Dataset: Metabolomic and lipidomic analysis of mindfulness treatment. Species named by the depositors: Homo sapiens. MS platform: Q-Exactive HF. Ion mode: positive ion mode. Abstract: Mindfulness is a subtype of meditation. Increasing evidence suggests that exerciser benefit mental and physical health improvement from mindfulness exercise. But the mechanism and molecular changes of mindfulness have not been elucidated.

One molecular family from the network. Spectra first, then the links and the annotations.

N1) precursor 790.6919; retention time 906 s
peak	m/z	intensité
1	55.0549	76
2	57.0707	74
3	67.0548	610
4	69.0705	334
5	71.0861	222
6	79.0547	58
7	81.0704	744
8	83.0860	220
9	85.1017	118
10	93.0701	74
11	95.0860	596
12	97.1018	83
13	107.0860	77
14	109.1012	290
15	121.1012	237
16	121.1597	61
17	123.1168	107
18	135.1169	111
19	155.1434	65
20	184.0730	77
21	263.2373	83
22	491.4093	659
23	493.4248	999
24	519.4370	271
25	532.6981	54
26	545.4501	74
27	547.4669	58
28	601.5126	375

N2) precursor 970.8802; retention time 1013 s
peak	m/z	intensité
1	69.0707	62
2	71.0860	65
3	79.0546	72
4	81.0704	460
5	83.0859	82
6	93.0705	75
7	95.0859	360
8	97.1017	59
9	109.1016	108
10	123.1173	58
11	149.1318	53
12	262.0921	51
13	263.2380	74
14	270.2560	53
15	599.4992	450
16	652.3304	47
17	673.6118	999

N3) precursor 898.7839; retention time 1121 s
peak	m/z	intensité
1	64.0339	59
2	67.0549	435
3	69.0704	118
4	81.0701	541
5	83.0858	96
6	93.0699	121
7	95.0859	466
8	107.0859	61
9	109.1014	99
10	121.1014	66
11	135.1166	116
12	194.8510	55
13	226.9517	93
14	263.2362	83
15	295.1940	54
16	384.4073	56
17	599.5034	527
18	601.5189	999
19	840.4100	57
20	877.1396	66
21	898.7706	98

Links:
N1 to N3: +108.0920, +C8H12
N3 to N2: +72.0963, +C5H12

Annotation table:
N1: Fragments: 493.4248 C31H57O4+, 81.0704 C6H9+. Ion C49H92NO6+, likely [M+NH4]+ of C49H88O6; structure open.
N3: Fragment formulas: 601.5189 C39H69O4+, 599.5034 C39H67O4+, 81.0701 C6H9+. Lipid: TG 54:5 (C57H100O6, [M+NH4]+).
N2: Peaks explained: 673.6118 C44H81O4+, 263.2380 C18H31O+, 109.1016 C8H13+, 97.1017 C7H13+, 95.0859 C7H11+, 93.0705 C7H9+. Level 3: C62H112O6 | [M+NH4]+ | TG 59:4 or isomer.
